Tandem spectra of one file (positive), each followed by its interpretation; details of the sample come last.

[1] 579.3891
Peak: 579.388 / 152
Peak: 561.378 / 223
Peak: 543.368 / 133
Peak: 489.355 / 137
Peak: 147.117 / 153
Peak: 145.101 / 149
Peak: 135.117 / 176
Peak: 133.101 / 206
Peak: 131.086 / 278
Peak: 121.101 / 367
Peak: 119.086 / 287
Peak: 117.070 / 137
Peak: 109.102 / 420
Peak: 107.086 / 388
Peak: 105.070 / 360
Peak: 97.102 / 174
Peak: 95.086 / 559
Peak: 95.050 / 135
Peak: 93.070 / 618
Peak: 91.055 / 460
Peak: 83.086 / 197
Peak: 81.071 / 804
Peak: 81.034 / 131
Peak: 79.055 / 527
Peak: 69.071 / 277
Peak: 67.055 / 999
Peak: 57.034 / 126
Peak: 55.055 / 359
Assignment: The ion is C33H55O8+. Energy setting: 27.5.
Fragment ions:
  55.055 C4H7+
  57.034 C3H5O+
  67.055 C5H7+
  69.071 C5H9+
  79.055 C6H7+
  81.034 C5H5O+
  81.071 C6H9+
  83.086 C6H11+
  91.055 C7H7+
  93.070 C7H9+
  95.050 C6H7O+
  95.086 C7H11+
  97.102 C7H13+
  105.070 C8H9+
  107.086 C8H11+
  109.102 C8H13+
  117.070 C9H9+
  119.086 C9H11+
  121.101 C9H13+
  131.086 C10H11+
  133.101 C10H13+
  135.117 C10H15+
  145.101 C11H13+
  147.117 C11H15+
  543.368 C33H51O6+ (loss of 2 H2O)
  561.378 C33H53O7+ (loss of H2O)
  579.388 precursor

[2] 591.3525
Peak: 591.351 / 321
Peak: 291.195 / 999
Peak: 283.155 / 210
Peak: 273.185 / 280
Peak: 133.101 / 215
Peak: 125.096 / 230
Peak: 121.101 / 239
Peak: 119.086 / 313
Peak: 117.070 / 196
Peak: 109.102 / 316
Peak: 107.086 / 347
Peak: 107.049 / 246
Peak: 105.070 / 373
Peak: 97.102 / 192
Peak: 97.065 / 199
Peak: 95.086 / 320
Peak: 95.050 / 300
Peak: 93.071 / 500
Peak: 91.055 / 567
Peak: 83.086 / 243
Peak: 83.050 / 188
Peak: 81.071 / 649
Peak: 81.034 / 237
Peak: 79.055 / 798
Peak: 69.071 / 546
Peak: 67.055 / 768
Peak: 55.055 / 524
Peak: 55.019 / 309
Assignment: The ion is C33H51O9+. Energy setting: 27.5.
Fragment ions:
  55.019 C3H3O+
  55.055 C4H7+
  67.055 C5H7+
  69.071 C5H9+
  79.055 C6H7+
  81.034 C5H5O+
  81.071 C6H9+
  83.050 C5H7O+
  83.086 C6H11+
  91.055 C7H7+
  93.071 C7H9+
  95.050 C6H7O+
  95.086 C7H11+
  97.065 C6H9O+
  97.102 C7H13+
  105.070 C8H9+
  107.049 C7H7O+
  107.086 C8H11+
  109.102 C8H13+
  117.070 C9H9+
  119.086 C9H11+
  121.101 C9H13+
  125.096 C8H13O+
  133.101 C10H13+
  273.185 C18H25O2+
  283.155 C15H23O5+
  291.195 C18H27O3+
  591.351 precursor

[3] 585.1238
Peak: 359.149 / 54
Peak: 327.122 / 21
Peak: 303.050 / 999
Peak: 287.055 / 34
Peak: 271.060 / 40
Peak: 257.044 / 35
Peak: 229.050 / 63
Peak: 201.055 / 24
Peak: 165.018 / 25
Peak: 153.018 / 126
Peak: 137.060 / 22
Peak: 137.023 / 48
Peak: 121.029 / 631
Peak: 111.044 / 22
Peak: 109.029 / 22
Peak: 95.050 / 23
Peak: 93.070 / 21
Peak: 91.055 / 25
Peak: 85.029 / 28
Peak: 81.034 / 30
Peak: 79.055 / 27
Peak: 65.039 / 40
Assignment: Ion C28H25O14+, likely [M+H]+ of C28H24O14; structure open. Class: Flavonoids. Energy setting: 27.5.
Fragment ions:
  65.039 C5H5+
  121.029 C7H5O2+
  137.023 C7H5O3+
  153.018 C7H5O4+
  229.050 C13H9O4+
  271.060 C15H11O5+
  303.050 C15H11O7+
Chance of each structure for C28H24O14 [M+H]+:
  0.13 quercetin 3-(6''-p-hydroxybenzoylgalactoside), O=C(OCC1OC(Oc2c(-c3ccc(O)c(O)c3)oc3cc(O)cc(O)c3c2=O)C(O)C(O)C1O)c1ccc(O)cc1
  0.09 O=C(OCC1OC(Oc2cc(O)c3c(=O)c(O)c(-c4ccc(O)c(O)c4)oc3c2)C(O)C(O)C1O)c1ccc(O)cc1 (in silico)
  0.78 something else

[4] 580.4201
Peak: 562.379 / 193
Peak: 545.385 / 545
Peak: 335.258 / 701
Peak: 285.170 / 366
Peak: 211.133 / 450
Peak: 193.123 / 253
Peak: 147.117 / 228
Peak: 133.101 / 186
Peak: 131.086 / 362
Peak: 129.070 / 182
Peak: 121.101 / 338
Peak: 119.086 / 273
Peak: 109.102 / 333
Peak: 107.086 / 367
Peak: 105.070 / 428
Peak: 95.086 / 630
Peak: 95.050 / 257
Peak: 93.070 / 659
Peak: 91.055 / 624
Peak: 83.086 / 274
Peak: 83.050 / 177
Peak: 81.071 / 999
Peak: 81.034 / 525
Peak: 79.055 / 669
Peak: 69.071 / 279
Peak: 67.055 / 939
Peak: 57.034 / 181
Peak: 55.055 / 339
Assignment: Ion C33H58NO7+, likely [M+NH4]+ of C33H54O7; structure open. Energy setting: 27.5.
Fragment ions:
  55.055 C4H7+
  57.034 C3H5O+
  67.055 C5H7+
  69.071 C5H9+
  79.055 C6H7+
  81.034 C5H5O+
  81.071 C6H9+
  83.050 C5H7O+
  83.086 C6H11+
  91.055 C7H7+
  93.070 C7H9+
  95.050 C6H7O+
  95.086 C7H11+
  105.070 C8H9+
  107.086 C8H11+
  109.102 C8H13+
  119.086 C9H11+
  121.101 C9H13+
  129.070 C10H9+
  131.086 C10H11+
  133.101 C10H13+
  147.117 C11H15+
  193.123 C12H17O2+
  211.133 C12H19O3+
  285.170 C15H25O5+
  335.258 C21H35O3+
  545.385 C33H53O6+ (loss of H2O + NH3)

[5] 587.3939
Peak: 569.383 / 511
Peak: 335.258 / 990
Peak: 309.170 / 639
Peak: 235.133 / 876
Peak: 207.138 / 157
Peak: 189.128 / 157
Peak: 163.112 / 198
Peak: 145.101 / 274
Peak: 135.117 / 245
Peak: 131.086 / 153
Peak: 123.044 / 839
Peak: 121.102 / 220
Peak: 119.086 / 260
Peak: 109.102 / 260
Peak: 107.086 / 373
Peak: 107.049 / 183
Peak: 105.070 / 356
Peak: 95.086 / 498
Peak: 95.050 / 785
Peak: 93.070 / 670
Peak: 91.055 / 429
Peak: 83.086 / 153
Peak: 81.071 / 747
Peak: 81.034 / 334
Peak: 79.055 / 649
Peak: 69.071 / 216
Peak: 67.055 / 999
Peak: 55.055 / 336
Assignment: The ion is C35H55O7+. Energy setting: 27.5.
Fragment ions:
  55.055 C4H7+
  67.055 C5H7+
  69.071 C5H9+
  79.055 C6H7+
  81.034 C5H5O+
  81.071 C6H9+
  83.086 C6H11+
  91.055 C7H7+
  93.070 C7H9+
  95.050 C6H7O+
  95.086 C7H11+
  105.070 C8H9+
  107.049 C7H7O+
  107.086 C8H11+
  109.102 C8H13+
  119.086 C9H11+
  121.102 C9H13+
  123.044 C7H7O2+
  131.086 C10H11+
  135.117 C10H15+
  145.101 C11H13+
  163.112 C11H15O+
  189.128 C13H17O+
  207.138 C13H19O2+
  235.133 C14H19O3+
  309.170 C17H25O5+
  335.258 C21H35O3+
  569.383 C35H53O6+ (loss of H2O)

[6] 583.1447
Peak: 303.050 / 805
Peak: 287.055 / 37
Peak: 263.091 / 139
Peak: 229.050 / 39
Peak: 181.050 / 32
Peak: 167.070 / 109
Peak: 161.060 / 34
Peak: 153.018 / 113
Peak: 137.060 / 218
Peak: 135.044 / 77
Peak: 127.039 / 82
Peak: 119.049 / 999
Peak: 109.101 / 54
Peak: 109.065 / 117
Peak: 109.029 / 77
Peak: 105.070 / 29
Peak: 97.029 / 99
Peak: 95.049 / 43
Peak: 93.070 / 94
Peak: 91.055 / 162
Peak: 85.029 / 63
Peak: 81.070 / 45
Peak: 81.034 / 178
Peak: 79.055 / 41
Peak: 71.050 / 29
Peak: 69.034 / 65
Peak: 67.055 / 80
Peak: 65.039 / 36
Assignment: The ion is C29H27O13+. Class: Flavonoids. Energy setting: 27.5.
Fragment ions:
  67.055 C5H7+
  69.034 C4H5O+
  79.055 C6H7+
  81.034 C5H5O+
  81.070 C6H9+
  85.029 C4H5O2+
  91.055 C7H7+
  93.070 C7H9+
  95.049 C6H7O+
  97.029 C5H5O2+
  109.029 C6H5O2+
  109.065 C7H9O+
  109.101 C8H13+
  119.049 C8H7O+
  127.039 C6H7O3+
  135.044 C8H7O2+
  137.060 C8H9O2+
  153.018 C7H5O4+
  167.070 C9H11O3+
  263.091 C14H15O5+
  303.050 C15H11O7+

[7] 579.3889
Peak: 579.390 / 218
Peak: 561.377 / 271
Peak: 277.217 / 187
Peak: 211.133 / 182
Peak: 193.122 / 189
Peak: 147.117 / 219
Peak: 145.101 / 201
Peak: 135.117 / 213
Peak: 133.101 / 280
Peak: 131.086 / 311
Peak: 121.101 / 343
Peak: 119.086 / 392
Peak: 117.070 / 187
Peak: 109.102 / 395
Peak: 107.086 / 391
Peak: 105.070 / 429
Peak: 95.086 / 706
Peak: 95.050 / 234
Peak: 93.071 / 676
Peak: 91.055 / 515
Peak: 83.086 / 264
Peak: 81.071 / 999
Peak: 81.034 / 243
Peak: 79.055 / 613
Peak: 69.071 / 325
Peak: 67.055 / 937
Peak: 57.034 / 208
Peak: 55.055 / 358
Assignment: The ion is C33H55O8+. Energy setting: 27.5.
Fragment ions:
  55.055 C4H7+
  57.034 C3H5O+
  67.055 C5H7+
  69.071 C5H9+
  79.055 C6H7+
  81.034 C5H5O+
  81.071 C6H9+
  83.086 C6H11+
  91.055 C7H7+
  93.071 C7H9+
  95.050 C6H7O+
  95.086 C7H11+
  105.070 C8H9+
  107.086 C8H11+
  109.102 C8H13+
  117.070 C9H9+
  119.086 C9H11+
  121.101 C9H13+
  131.086 C10H11+
  133.101 C10H13+
  135.117 C10H15+
  145.101 C11H13+
  147.117 C11H15+
  193.122 C12H17O2+
  211.133 C12H19O3+
  277.217 C18H29O2+
  579.390 precursor

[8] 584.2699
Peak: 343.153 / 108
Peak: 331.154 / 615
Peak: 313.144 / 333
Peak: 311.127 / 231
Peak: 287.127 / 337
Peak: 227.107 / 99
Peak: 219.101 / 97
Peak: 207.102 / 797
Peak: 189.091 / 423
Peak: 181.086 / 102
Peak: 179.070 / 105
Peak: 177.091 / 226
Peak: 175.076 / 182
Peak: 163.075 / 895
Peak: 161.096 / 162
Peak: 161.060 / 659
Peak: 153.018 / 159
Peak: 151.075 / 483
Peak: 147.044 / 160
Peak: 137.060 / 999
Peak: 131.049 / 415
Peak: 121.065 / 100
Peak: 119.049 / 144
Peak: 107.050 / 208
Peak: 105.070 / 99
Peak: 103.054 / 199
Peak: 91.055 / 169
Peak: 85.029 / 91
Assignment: Ion C28H42NO12+, likely [M+NH4]+ of C28H38O12; structure open. Energy setting: 27.5.
Fragment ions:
  85.029 C4H5O2+
  91.055 C7H7+
  103.054 C8H7+
  105.070 C8H9+
  107.050 C7H7O+
  119.049 C8H7O+
  121.065 C8H9O+
  131.049 C9H7O+
  137.060 C8H9O2+
  147.044 C9H7O2+
  151.075 C9H11O2+
  153.018 C7H5O4+
  161.060 C10H9O2+
  161.096 C11H13O+
  163.075 C10H11O2+
  175.076 C11H11O2+
  177.091 C11H13O2+
  179.070 C10H11O3+
  181.086 C10H13O3+
  189.091 C12H13O2+
  207.102 C12H15O3+
  219.101 C13H15O3+
  227.107 C15H15O2+
  287.127 C17H19O4+
  311.127 C19H19O4+
  313.144 C19H21O4+
  331.154 C19H23O5+
  343.153 C20H23O5+

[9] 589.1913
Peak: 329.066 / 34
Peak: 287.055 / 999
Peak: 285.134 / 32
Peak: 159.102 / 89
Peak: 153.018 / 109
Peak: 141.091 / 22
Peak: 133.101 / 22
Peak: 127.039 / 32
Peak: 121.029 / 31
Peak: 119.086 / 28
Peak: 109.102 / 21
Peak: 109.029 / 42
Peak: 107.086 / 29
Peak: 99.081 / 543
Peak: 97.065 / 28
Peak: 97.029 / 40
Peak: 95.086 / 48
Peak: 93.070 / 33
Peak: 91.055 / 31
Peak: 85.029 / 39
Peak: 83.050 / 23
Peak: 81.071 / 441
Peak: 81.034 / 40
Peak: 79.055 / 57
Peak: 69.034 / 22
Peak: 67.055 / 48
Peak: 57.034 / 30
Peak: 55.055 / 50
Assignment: Ion C29H33O13+, likely [M+H]+ of C29H32O13; structure open. Energy setting: 27.5.
Fragment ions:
  55.055 C4H7+
  67.055 C5H7+
  79.055 C6H7+
  81.034 C5H5O+
  81.071 C6H9+
  95.086 C7H11+
  97.029 C5H5O2+
  99.081 C6H11O+
  109.029 C6H5O2+
  153.018 C7H5O4+
  159.102 C8H15O3+
  287.055 C15H11O6+

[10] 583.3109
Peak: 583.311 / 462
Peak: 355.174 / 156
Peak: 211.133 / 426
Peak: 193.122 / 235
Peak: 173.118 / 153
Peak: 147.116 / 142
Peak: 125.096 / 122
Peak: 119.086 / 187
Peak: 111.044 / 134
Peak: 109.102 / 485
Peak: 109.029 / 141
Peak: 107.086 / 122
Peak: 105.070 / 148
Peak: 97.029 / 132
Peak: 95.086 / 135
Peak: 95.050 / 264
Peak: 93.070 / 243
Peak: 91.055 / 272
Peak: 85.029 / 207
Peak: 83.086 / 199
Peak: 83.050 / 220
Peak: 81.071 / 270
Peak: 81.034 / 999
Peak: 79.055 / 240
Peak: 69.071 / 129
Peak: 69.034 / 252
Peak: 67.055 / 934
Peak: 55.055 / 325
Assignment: The ion is C30H47O11+. Energy setting: 27.5.
Fragment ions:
  55.055 C4H7+
  67.055 C5H7+
  69.034 C4H5O+
  69.071 C5H9+
  79.055 C6H7+
  81.034 C5H5O+
  81.071 C6H9+
  83.050 C5H7O+
  83.086 C6H11+
  85.029 C4H5O2+
  91.055 C7H7+
  93.070 C7H9+
  95.050 C6H7O+
  95.086 C7H11+
  97.029 C5H5O2+
  105.070 C8H9+
  107.086 C8H11+
  109.029 C6H5O2+
  109.102 C8H13+
  111.044 C6H7O2+
  119.086 C9H11+
  125.096 C8H13O+
  147.116 C11H15+
  173.118 C9H17O3+
  193.122 C12H17O2+
  211.133 C12H19O3+
  355.174 C18H27O7+
  583.311 precursor

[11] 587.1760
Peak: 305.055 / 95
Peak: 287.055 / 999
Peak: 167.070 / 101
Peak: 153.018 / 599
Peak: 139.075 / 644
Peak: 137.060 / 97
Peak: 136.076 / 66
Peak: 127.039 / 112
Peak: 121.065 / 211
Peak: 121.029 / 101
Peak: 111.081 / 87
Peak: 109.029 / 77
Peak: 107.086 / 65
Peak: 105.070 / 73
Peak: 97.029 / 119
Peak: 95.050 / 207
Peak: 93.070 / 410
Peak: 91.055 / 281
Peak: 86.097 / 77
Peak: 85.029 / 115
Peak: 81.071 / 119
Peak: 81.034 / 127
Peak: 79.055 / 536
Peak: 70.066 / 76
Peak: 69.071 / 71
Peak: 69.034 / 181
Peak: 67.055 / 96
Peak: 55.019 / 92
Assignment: Ion C29H31O13+, likely [M+H]+ of C29H30O13; structure open. Class: Flavonoids. Energy setting: 27.5.
Fragment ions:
  55.019 C3H3O+
  67.055 C5H7+
  69.034 C4H5O+
  69.071 C5H9+
  79.055 C6H7+
  81.034 C5H5O+
  81.071 C6H9+
  85.029 C4H5O2+
  91.055 C7H7+
  93.070 C7H9+
  95.050 C6H7O+
  97.029 C5H5O2+
  105.070 C8H9+
  107.086 C8H11+
  109.029 C6H5O2+
  111.081 C7H11O+
  121.029 C7H5O2+
  121.065 C8H9O+
  127.039 C6H7O3+
  137.060 C8H9O2+
  139.075 C8H11O2+
  153.018 C7H5O4+
  167.070 C9H11O3+
  287.055 C15H11O6+
Chance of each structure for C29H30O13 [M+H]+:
  0.26 CCCC1OC(Oc2c(-c3ccc(O)cc3)oc3cc(O)cc(O)c3c2=O)C(OC(C)=O)C(OC(C)=O)C1OC(C)=O
  0.74 something else

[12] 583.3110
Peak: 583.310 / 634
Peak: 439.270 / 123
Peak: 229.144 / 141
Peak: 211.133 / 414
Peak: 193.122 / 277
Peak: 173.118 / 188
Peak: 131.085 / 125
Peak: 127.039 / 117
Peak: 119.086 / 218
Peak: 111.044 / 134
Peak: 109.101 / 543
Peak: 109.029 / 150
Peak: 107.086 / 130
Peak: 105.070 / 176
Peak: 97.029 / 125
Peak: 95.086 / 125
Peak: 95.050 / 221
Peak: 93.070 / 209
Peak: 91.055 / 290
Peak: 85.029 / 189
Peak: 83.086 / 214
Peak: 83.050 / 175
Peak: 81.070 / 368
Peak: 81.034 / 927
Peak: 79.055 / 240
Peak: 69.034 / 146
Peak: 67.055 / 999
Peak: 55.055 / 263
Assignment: The ion is C30H47O11+. Energy setting: 27.5.
Fragment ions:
  55.055 C4H7+
  67.055 C5H7+
  69.034 C4H5O+
  79.055 C6H7+
  81.034 C5H5O+
  81.070 C6H9+
  83.050 C5H7O+
  83.086 C6H11+
  85.029 C4H5O2+
  91.055 C7H7+
  93.070 C7H9+
  95.050 C6H7O+
  95.086 C7H11+
  97.029 C5H5O2+
  105.070 C8H9+
  107.086 C8H11+
  109.029 C6H5O2+
  109.101 C8H13+
  111.044 C6H7O2+
  119.086 C9H11+
  127.039 C6H7O3+
  131.085 C10H11+
  173.118 C9H17O3+
  193.122 C12H17O2+
  211.133 C12H19O3+
  229.144 C12H21O4+
  439.270 C24H39O7+ (loss of C6H8O4)
  583.310 precursor

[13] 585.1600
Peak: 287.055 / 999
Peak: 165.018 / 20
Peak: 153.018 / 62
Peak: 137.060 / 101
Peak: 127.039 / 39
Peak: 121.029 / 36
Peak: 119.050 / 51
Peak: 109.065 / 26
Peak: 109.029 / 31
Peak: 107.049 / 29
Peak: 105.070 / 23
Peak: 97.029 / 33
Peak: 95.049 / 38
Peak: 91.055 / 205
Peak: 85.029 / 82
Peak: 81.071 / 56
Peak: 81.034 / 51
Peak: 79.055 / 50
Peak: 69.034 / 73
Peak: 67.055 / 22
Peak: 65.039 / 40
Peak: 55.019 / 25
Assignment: The ion is C29H29O13+. Class: Flavonoids. Energy setting: 27.5.
Fragment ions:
  65.039 C5H5+
  69.034 C4H5O+
  79.055 C6H7+
  81.034 C5H5O+
  81.071 C6H9+
  85.029 C4H5O2+
  91.055 C7H7+
  119.050 C8H7O+
  137.060 C8H9O2+
  153.018 C7H5O4+
  287.055 C15H11O6+

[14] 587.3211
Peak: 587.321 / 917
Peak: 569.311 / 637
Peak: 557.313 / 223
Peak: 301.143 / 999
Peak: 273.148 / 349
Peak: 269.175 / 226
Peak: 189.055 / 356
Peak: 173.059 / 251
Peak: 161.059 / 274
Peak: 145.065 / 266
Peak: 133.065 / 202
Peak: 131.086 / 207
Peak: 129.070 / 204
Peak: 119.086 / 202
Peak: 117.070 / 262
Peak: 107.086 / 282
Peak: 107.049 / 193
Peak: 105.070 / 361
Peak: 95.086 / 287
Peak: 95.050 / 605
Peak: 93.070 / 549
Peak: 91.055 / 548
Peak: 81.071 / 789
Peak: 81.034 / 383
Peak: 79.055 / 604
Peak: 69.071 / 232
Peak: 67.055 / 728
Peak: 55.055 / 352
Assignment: The ion is C33H47O9+. Energy setting: 27.5.
Fragment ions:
  55.055 C4H7+
  67.055 C5H7+
  69.071 C5H9+
  79.055 C6H7+
  81.034 C5H5O+
  81.071 C6H9+
  91.055 C7H7+
  93.070 C7H9+
  95.050 C6H7O+
  95.086 C7H11+
  105.070 C8H9+
  107.049 C7H7O+
  107.086 C8H11+
  117.070 C9H9+
  119.086 C9H11+
  129.070 C10H9+
  131.086 C10H11+
  133.065 C9H9O+
  145.065 C10H9O+
  161.059 C10H9O2+
  173.059 C11H9O2+
  189.055 C11H9O3+
  269.175 C15H25O4+
  273.148 C17H21O3+
  301.143 C18H21O4+
  557.313 C32H45O8+ (loss of CH2O)
  569.311 C33H45O8+ (loss of H2O)
  587.321 precursor

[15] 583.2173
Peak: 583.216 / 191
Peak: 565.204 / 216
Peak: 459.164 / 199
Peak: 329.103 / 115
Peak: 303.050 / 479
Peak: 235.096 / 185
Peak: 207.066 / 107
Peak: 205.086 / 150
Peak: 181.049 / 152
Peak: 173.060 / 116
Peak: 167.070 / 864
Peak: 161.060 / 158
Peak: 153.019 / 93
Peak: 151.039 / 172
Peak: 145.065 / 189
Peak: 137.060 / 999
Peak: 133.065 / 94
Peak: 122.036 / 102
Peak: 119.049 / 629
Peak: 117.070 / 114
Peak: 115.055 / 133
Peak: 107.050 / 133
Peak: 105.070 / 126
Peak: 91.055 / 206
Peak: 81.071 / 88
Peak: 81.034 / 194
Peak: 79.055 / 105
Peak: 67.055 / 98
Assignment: The ion is C31H35O11+. Energy setting: 27.5.
Fragment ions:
  67.055 C5H7+
  79.055 C6H7+
  81.034 C5H5O+
  81.071 C6H9+
  91.055 C7H7+
  105.070 C8H9+
  107.050 C7H7O+
  115.055 C9H7+
  117.070 C9H9+
  119.049 C8H7O+
  122.036 C7H6O2+•
  133.065 C9H9O+
  137.060 C8H9O2+
  145.065 C10H9O+
  151.039 C8H7O3+
  153.019 C7H5O4+
  161.060 C10H9O2+
  167.070 C9H11O3+
  173.060 C11H9O2+
  181.049 C9H9O4+
  205.086 C12H13O3+
  207.066 C11H11O4+
  235.096 C13H15O4+
  303.050 C15H11O7+
  329.103 C18H17O6+
  459.164 C24H27O9+ (loss of C7H8O2)
  583.216 precursor

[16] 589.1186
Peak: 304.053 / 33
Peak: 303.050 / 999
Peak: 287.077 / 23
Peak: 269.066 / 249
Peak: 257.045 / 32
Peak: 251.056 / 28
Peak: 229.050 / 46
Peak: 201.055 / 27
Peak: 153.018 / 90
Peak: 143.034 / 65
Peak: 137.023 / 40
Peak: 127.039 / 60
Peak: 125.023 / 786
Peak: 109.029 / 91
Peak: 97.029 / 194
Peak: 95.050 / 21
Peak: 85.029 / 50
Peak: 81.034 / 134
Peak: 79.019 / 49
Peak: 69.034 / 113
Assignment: The ion is C27H25O15+. Class: Flavonoids. Energy setting: 27.5.
Fragment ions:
  69.034 C4H5O+
  79.019 C5H3O+
  81.034 C5H5O+
  85.029 C4H5O2+
  97.029 C5H5O2+
  109.029 C6H5O2+
  125.023 C6H5O3+
  127.039 C6H7O3+
  137.023 C7H5O3+
  143.034 C6H7O4+
  153.018 C7H5O4+
  229.050 C13H9O4+
  269.066 C12H13O7+
  303.050 C15H11O7+

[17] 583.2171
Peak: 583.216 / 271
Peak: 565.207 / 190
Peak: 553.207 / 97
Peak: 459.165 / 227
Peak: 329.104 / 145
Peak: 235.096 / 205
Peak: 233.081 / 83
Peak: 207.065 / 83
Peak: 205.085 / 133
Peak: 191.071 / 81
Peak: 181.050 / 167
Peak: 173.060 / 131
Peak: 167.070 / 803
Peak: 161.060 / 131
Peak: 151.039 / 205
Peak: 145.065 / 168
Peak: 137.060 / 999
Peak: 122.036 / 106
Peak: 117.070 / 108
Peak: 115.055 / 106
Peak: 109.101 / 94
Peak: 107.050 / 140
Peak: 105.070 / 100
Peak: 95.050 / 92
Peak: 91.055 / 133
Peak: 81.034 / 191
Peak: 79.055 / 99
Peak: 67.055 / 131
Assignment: The ion is C31H35O11+. Energy setting: 27.5.
Fragment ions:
  67.055 C5H7+
  79.055 C6H7+
  81.034 C5H5O+
  91.055 C7H7+
  95.050 C6H7O+
  105.070 C8H9+
  107.050 C7H7O+
  109.101 C8H13+
  115.055 C9H7+
  117.070 C9H9+
  122.036 C7H6O2+•
  137.060 C8H9O2+
  145.065 C10H9O+
  151.039 C8H7O3+
  161.060 C10H9O2+
  167.070 C9H11O3+
  173.060 C11H9O2+
  181.050 C9H9O4+
  191.071 C11H11O3+
  205.085 C12H13O3+
  207.065 C11H11O4+
  233.081 C13H13O4+
  235.096 C13H15O4+
  459.165 C24H27O9+ (loss of C7H8O2)
  553.207 C30H33O10+ (loss of CH2O)
  565.207 C31H33O10+ (loss of H2O)
  583.216 precursor

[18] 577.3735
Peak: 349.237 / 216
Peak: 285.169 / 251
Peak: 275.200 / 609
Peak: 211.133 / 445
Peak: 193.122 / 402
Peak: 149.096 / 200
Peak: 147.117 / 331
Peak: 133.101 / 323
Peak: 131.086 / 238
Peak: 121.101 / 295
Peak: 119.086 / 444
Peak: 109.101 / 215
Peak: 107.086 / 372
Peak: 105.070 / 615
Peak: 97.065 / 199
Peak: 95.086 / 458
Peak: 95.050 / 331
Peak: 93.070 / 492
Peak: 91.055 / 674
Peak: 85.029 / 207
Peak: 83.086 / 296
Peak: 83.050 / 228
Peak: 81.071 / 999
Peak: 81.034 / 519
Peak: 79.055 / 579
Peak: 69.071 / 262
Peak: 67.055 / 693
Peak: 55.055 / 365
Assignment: The ion is C33H53O8+. Energy setting: 27.5.
Fragment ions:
  55.055 C4H7+
  67.055 C5H7+
  69.071 C5H9+
  79.055 C6H7+
  81.034 C5H5O+
  81.071 C6H9+
  83.050 C5H7O+
  83.086 C6H11+
  85.029 C4H5O2+
  91.055 C7H7+
  93.070 C7H9+
  95.050 C6H7O+
  95.086 C7H11+
  97.065 C6H9O+
  105.070 C8H9+
  107.086 C8H11+
  109.101 C8H13+
  119.086 C9H11+
  121.101 C9H13+
  131.086 C10H11+
  133.101 C10H13+
  147.117 C11H15+
  149.096 C10H13O+
  193.122 C12H17O2+
  211.133 C12H19O3+
  275.200 C18H27O2+
  285.169 C15H25O5+
  349.237 C21H33O4+

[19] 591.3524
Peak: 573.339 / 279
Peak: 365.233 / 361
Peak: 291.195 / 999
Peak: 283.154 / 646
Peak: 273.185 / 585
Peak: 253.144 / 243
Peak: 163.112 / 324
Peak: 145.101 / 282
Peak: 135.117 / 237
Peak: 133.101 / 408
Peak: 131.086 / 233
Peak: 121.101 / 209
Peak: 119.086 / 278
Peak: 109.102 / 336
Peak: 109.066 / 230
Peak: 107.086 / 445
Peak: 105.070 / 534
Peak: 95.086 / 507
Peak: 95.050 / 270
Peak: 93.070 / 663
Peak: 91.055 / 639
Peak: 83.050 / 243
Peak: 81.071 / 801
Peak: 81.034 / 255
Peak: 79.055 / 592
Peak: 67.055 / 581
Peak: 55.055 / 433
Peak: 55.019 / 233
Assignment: The ion is C33H51O9+. Energy setting: 27.5.
Fragment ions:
  55.019 C3H3O+
  55.055 C4H7+
  67.055 C5H7+
  79.055 C6H7+
  81.034 C5H5O+
  81.071 C6H9+
  83.050 C5H7O+
  91.055 C7H7+
  93.070 C7H9+
  95.050 C6H7O+
  95.086 C7H11+
  105.070 C8H9+
  107.086 C8H11+
  109.066 C7H9O+
  109.102 C8H13+
  119.086 C9H11+
  121.101 C9H13+
  131.086 C10H11+
  133.101 C10H13+
  135.117 C10H15+
  145.101 C11H13+
  163.112 C11H15O+
  253.144 C14H21O4+
  273.185 C18H25O2+
  283.154 C15H23O5+
  291.195 C18H27O3+
  365.233 C21H33O5+

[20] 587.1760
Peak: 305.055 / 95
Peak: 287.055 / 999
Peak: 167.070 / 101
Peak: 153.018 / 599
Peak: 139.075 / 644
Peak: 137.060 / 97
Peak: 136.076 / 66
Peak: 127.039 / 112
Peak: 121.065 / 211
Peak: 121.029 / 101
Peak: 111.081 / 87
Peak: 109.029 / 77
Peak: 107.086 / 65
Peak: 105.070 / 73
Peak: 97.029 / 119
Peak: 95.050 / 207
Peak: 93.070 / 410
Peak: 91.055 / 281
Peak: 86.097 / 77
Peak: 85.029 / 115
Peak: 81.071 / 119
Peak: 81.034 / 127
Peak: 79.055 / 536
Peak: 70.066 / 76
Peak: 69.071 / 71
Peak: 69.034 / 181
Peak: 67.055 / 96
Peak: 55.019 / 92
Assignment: Ion C29H31O13+, likely [M+H]+ of C29H30O13; structure open. Class: Flavonoids. Energy setting: 27.5.
Fragment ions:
  55.019 C3H3O+
  67.055 C5H7+
  69.034 C4H5O+
  69.071 C5H9+
  79.055 C6H7+
  81.034 C5H5O+
  81.071 C6H9+
  85.029 C4H5O2+
  91.055 C7H7+
  93.070 C7H9+
  95.050 C6H7O+
  97.029 C5H5O2+
  105.070 C8H9+
  107.086 C8H11+
  109.029 C6H5O2+
  111.081 C7H11O+
  121.029 C7H5O2+
  121.065 C8H9O+
  127.039 C6H7O3+
  137.060 C8H9O2+
  139.075 C8H11O2+
  153.018 C7H5O4+
  167.070 C9H11O3+
  287.055 C15H11O6+
Chance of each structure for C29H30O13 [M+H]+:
  0.26 CCCC1OC(Oc2c(-c3ccc(O)cc3)oc3cc(O)cc(O)c3c2=O)C(OC(C)=O)C(OC(C)=O)C1OC(C)=O
  0.74 something else

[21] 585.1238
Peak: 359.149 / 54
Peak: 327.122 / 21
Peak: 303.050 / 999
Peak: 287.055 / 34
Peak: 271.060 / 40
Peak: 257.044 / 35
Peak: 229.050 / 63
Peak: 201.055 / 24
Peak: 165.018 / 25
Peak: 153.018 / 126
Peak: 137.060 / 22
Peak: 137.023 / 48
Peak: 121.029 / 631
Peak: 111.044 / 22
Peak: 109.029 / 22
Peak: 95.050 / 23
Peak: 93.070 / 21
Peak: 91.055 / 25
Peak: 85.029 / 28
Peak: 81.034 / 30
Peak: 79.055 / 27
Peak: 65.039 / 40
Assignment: Ion C28H25O14+, likely [M+H]+ of C28H24O14; structure open. Class: Flavonoids. Energy setting: 27.5.
Fragment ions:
  65.039 C5H5+
  121.029 C7H5O2+
  137.023 C7H5O3+
  153.018 C7H5O4+
  229.050 C13H9O4+
  271.060 C15H11O5+
  303.050 C15H11O7+
Chance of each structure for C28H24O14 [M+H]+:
  0.13 quercetin 3-(6''-p-hydroxybenzoylgalactoside), O=C(OCC1OC(Oc2c(-c3ccc(O)c(O)c3)oc3cc(O)cc(O)c3c2=O)C(O)C(O)C1O)c1ccc(O)cc1
  0.09 O=C(OCC1OC(Oc2cc(O)c3c(=O)c(O)c(-c4ccc(O)c(O)c4)oc3c2)C(O)C(O)C1O)c1ccc(O)cc1 (in silico)
  0.78 something else

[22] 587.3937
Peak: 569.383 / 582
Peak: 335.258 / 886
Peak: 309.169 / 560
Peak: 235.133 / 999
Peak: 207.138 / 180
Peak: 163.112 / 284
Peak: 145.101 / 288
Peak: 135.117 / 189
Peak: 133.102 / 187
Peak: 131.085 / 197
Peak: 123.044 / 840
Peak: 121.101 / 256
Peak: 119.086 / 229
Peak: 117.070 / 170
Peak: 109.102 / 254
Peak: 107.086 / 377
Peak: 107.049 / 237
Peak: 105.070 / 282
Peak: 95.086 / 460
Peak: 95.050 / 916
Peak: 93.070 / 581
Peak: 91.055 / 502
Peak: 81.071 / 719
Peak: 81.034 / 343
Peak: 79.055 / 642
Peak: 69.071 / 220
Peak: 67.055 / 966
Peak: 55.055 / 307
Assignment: The ion is C35H55O7+. Energy setting: 27.5.
Fragment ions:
  55.055 C4H7+
  67.055 C5H7+
  69.071 C5H9+
  79.055 C6H7+
  81.034 C5H5O+
  81.071 C6H9+
  91.055 C7H7+
  93.070 C7H9+
  95.050 C6H7O+
  95.086 C7H11+
  105.070 C8H9+
  107.049 C7H7O+
  107.086 C8H11+
  109.102 C8H13+
  117.070 C9H9+
  119.086 C9H11+
  121.101 C9H13+
  123.044 C7H7O2+
  131.085 C10H11+
  133.102 C10H13+
  135.117 C10H15+
  145.101 C11H13+
  163.112 C11H15O+
  207.138 C13H19O2+
  235.133 C14H19O3+
  335.258 C21H35O3+
  569.383 C35H53O6+ (loss of H2O)

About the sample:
Organism listed for the study: Triadica sebifera
Acquired on: Q Exactive
Data set: Reference metabolome of Triadica sebifera, several tissues, redundant spectra removed
